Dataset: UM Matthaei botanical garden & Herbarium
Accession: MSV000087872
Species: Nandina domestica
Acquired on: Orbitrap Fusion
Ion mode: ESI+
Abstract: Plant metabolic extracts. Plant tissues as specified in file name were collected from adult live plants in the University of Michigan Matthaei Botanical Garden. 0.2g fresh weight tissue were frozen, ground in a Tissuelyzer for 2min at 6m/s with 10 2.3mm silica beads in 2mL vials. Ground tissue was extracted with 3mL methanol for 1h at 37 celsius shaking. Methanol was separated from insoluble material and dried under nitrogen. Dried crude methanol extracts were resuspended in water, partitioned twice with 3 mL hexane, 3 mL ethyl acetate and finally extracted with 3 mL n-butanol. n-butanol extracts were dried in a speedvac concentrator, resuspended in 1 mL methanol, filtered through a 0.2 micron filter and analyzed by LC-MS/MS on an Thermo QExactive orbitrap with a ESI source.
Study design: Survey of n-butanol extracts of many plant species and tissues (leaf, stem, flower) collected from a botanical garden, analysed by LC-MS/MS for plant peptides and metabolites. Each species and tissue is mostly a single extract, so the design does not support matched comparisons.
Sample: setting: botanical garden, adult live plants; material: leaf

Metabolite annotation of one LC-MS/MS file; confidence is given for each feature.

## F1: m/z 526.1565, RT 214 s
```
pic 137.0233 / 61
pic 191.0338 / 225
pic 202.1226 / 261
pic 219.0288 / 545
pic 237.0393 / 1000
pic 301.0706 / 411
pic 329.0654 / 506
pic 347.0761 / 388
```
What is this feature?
The ion is C23H28NO13+. Confidence 1.00.
Peak formulas, by exact mass: 347.0761: C17H15O8+; 329.0654: C17H13O7+; 301.0706: C16H13O6+; 237.0393: C11H9O6+; 219.0288: C11H7O5+; 202.1226: C13H16NO+; 191.0338: C10H7O4+; 137.0233: C7H5O3+

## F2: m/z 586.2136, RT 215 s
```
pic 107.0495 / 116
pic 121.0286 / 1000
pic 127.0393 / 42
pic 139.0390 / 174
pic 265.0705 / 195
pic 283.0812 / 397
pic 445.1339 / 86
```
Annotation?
C26H36NO14+; most likely C26H32O14 as [M+NH4]+. No structure assigned. Confidence 1.00.
Peak formulas, by exact mass: 445.1339: C19H25O12+; 283.0812: C13H15O7+; 265.0705: C13H13O6+; 139.0390: C7H7O3+; 127.0393: C6H7O3+; 121.0286: C7H5O2+; 107.0495: C7H7O+

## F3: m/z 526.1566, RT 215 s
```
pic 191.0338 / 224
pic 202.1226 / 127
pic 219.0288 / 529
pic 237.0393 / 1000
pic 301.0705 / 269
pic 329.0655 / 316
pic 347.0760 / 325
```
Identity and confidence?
C23H28NO13+; most likely C23H24O13 as [M+NH4]+. No structure assigned. Confidence 0.98.
Peak formulas, by exact mass: 347.0760: C17H15O8+; 329.0655: C17H13O7+; 301.0705: C16H13O6+; 237.0393: C11H9O6+; 219.0288: C11H7O5+; 202.1226: C13H16NO+; 191.0338: C10H7O4+

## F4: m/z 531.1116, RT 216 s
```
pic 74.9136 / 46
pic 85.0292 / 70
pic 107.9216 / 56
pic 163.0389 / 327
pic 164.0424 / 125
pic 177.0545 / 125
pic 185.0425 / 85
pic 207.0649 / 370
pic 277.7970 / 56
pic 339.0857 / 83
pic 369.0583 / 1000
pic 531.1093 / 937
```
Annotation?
C23H24NaO13+; most likely C23H24O13 as [M+Na]+. No structure assigned. Confidence 0.97.
Peak formulas, by exact mass: 531.1093: C23H24NaO13+ precursor; 369.0583: C17H14NaO8+; 207.0649: C11H11O4+; 185.0425: C6H10NaO5+; 177.0545: C10H9O3+; 163.0389: C9H7O3+; 85.0292: C4H5O2+

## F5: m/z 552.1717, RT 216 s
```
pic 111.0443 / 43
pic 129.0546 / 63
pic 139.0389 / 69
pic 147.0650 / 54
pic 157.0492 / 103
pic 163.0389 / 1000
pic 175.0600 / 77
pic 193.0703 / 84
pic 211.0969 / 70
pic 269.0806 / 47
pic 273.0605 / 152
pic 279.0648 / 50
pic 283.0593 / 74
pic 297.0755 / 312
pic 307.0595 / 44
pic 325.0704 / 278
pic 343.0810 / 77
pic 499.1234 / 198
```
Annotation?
C25H30NO13+; most likely C25H26O13 as [M+NH4]+. No structure assigned. Confidence 0.96.
Peak formulas, by exact mass: 499.1234: C25H23O11+; 343.0810: C18H15O7+; 325.0704: C18H13O6+; 297.0755: C17H13O5+; 283.0593: C16H11O5+; 279.0648: C17H11O4+; 273.0605: C11H13O8+; 269.0806: C16H13O4+; 211.0969: C11H15O4+; 193.0703: C7H13O6+; 175.0600: C7H11O5+; 163.0389: C9H7O3+; 157.0492: C7H9O4+; 147.0650: C6H11O4+; 139.0389: C7H7O3+; 129.0546: C6H9O3+; 111.0443: C6H7O2+

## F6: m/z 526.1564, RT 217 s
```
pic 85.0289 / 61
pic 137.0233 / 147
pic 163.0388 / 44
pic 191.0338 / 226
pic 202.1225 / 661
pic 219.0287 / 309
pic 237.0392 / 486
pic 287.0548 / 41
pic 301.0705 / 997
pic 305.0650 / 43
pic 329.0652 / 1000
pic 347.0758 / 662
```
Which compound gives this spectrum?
The ion is C23H28NO13+. Confidence 0.99.
Peak formulas, by exact mass: 347.0758: C17H15O8+; 329.0652: C17H13O7+; 305.0650: C15H13O7+; 301.0705: C16H13O6+; 287.0548: C15H11O6+; 237.0392: C11H9O6+; 219.0287: C11H7O5+; 202.1225: C13H16NO+; 191.0338: C10H7O4+; 163.0388: C9H7O3+; 137.0233: C7H5O3+; 85.0289: C4H5O2+

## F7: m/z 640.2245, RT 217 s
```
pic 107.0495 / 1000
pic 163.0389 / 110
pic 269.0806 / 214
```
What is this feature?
Ion formula probably C29H38NO15+. Confidence 0.79.
Peak formulas, by exact mass: 269.0806: C16H13O4+; 163.0389: C9H7O3+; 107.0495: C7H7O+

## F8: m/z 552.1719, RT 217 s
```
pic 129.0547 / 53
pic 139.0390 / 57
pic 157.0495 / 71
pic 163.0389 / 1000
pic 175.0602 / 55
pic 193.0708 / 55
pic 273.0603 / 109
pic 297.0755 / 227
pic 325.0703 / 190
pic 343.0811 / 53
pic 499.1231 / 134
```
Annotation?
C25H30NO13+; most likely C25H26O13 as [M+NH4]+. No structure assigned. Confidence 0.97.
Peak formulas, by exact mass: 499.1231: C25H23O11+; 343.0811: C18H15O7+; 325.0703: C18H13O6+; 297.0755: C17H13O5+; 273.0603: C11H13O8+; 193.0708: C7H13O6+; 175.0602: C7H11O5+; 163.0389: C9H7O3+; 157.0495: C7H9O4+; 139.0390: C7H7O3+; 129.0547: C6H9O3+

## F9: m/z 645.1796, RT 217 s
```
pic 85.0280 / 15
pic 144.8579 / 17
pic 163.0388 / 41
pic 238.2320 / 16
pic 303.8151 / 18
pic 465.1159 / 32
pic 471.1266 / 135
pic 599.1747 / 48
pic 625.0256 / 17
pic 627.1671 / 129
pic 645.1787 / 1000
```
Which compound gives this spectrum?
C29H34NaO15+; most likely C29H34O15 as [M+Na]+. No structure assigned. Confidence 0.93.
Peak formulas, by exact mass: 645.1787: C29H34NaO15+ precursor; 627.1671: C29H32NaO14+; 599.1747: C28H32NaO13+; 465.1159: C23H22NaO9+; 163.0388: C9H7O3+; 85.0280: C4H5O2+

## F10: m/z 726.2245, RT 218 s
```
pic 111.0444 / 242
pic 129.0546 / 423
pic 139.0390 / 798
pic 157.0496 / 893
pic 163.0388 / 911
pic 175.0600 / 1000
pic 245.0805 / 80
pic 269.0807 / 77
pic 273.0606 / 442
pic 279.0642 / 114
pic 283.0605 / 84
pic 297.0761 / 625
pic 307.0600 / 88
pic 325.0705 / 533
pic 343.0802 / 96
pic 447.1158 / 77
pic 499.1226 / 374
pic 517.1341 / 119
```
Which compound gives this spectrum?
C32H40NO18+; most likely C32H36O18 as [M+NH4]+. No structure assigned. Confidence 0.93.
Structure candidates for C32H36O18 [M+NH4]+, most likely first: O=C(OC1CC(O)(C(=O)O)CC(O)C1O)C1C(C(=O)OC2CC(O)(C(=O)O)CC(O)C2O)C(c2ccc(O)c(O)c2)C1c1ccc(O)c(O)c1, p=0.12; other, p=0.88
Peak formulas, by exact mass: 517.1341: C25H25O12+; 499.1226: C25H23O11+; 343.0802: C18H15O7+; 325.0705: C18H13O6+; 307.0600: C18H11O5+; 297.0761: C17H13O5+; 283.0605: C16H11O5+; 279.0642: C17H11O4+; 273.0606: C11H13O8+; 269.0807: C16H13O4+; 245.0805: C14H13O4+; 175.0600: C7H11O5+; 163.0388: C9H7O3+; 157.0496: C7H9O4+; 139.0390: C7H7O3+; 129.0546: C6H9O3+; 111.0444: C6H7O2+

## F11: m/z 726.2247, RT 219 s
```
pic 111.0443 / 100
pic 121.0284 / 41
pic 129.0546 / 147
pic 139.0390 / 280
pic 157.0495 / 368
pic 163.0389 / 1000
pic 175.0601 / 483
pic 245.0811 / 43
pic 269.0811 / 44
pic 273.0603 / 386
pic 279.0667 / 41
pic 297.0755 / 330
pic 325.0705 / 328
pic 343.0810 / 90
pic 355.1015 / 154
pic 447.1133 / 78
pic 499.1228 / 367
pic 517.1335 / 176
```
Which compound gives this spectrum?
C32H40NO18+; most likely C32H36O18 as [M+NH4]+. No structure assigned. Confidence 0.94.
Structure candidates for C32H36O18 [M+NH4]+, most likely first: O=C(OC1CC(O)(C(=O)O)CC(O)C1O)C1C(C(=O)OC2CC(O)(C(=O)O)CC(O)C2O)C(c2ccc(O)c(O)c2)C1c1ccc(O)c(O)c1, p=0.13; other, p=0.87
Peak formulas, by exact mass: 517.1335: C25H25O12+; 499.1228: C25H23O11+; 447.1133: C18H23O13+; 355.1015: C16H19O9+; 343.0810: C18H15O7+; 325.0705: C18H13O6+; 297.0755: C17H13O5+; 279.0667: C17H11O4+; 273.0603: C11H13O8+; 269.0811: C16H13O4+; 245.0811: C14H13O4+; 175.0601: C7H11O5+; 163.0389: C9H7O3+; 157.0495: C7H9O4+; 139.0390: C7H7O3+; 129.0546: C6H9O3+; 121.0284: C7H5O2+; 111.0443: C6H7O2+

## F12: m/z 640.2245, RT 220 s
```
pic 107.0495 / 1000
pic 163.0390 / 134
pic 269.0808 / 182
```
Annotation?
Ion formula probably C29H38NO15+. Confidence 0.79.
Peak formulas, by exact mass: 269.0808: C16H13O4+; 163.0390: C9H7O3+; 107.0495: C7H7O+

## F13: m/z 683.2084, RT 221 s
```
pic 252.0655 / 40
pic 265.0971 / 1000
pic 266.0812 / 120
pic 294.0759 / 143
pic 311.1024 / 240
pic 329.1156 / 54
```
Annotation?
No confident match or formula.

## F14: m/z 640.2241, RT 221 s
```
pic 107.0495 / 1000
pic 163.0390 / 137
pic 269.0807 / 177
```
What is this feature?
Ion formula probably C29H38NO15+. Confidence 0.79.
Peak formulas, by exact mass: 269.0807: C16H13O4+; 163.0390: C9H7O3+; 107.0495: C7H7O+

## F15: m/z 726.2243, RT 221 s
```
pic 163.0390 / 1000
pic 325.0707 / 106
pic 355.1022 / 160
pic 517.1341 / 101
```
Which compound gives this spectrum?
C32H40NO18+; most likely C32H36O18 as [M+NH4]+. No structure assigned. Confidence 0.96.
Structure candidates for C32H36O18 [M+NH4]+, most likely first: O=C(OC1CC(O)(C(=O)O)CC(O)C1O)C1C(C(=O)OC2CC(O)(C(=O)O)CC(O)C2O)C(c2ccc(O)c(O)c2)C1c1ccc(O)c(O)c1, p=0.18; other, p=0.82
Peak formulas, by exact mass: 517.1341: C25H25O12+; 355.1022: C16H19O9+; 325.0707: C18H13O6+; 163.0390: C9H7O3+

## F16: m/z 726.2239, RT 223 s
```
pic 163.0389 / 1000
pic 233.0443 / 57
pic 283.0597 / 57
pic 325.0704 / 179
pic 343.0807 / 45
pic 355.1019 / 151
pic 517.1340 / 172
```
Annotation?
C32H40NO18+; most likely C32H36O18 as [M+NH4]+. No structure assigned. Confidence 0.95.
Structure candidates for C32H36O18 [M+NH4]+, most likely first: O=C(OC1CC(O)(C(=O)O)CC(O)C1O)C1C(C(=O)OC2CC(O)(C(=O)O)CC(O)C2O)C(c2ccc(O)c(O)c2)C1c1ccc(O)c(O)c1, p=0.18; other, p=0.82
Peak formulas, by exact mass: 517.1340: C25H25O12+; 355.1019: C16H19O9+; 343.0807: C18H15O7+; 325.0704: C18H13O6+; 283.0597: C16H11O5+; 233.0443: C12H9O5+; 163.0389: C9H7O3+

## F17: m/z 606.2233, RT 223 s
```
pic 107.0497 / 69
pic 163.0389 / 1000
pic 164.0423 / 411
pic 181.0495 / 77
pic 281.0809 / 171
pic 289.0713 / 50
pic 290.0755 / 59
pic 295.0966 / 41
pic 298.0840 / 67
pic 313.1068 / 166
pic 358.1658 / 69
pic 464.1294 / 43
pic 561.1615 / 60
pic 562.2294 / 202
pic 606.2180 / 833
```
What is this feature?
Unassigned.

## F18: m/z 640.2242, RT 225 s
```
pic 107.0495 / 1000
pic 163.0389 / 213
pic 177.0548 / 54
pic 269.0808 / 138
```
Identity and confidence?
Ion formula probably C29H38NO15+. Confidence 0.79.
Peak formulas, by exact mass: 269.0808: C16H13O4+; 177.0548: C10H9O3+; 163.0389: C9H7O3+; 107.0495: C7H7O+

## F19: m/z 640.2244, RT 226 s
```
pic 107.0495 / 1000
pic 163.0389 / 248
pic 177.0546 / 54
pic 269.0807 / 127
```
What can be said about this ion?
Ion formula probably C29H38NO15+. Confidence 0.79.
Peak formulas, by exact mass: 269.0807: C16H13O4+; 177.0546: C10H9O3+; 163.0389: C9H7O3+; 107.0495: C7H7O+

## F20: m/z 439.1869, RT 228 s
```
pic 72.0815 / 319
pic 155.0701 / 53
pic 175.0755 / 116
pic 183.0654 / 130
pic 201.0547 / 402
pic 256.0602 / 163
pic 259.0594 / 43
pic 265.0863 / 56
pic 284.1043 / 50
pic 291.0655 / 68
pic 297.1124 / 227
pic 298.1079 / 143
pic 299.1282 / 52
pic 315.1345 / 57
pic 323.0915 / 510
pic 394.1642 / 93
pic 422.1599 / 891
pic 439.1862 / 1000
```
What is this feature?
The ion is C24H27N2O6+. Confidence 0.94.
Peak formulas, by exact mass: 439.1862: C24H27N2O6+ precursor; 422.1599: C24H24NO6+; 394.1642: C23H24NO5+; 323.0915: C19H15O5+; 315.1345: C17H19N2O4+; 299.1282: C18H19O4+; 298.1079: C17H16NO4+; 297.1124: C18H17O4+; 291.0655: C18H11O4+; 265.0863: C17H13O3+; 259.0594: C14H11O5+; 256.0602: C14H10NO4+; 201.0547: C12H9O3+; 183.0654: C9H11O4+; 175.0755: C11H11O2+; 155.0701: C8H11O3+; 72.0815: C4H10N+
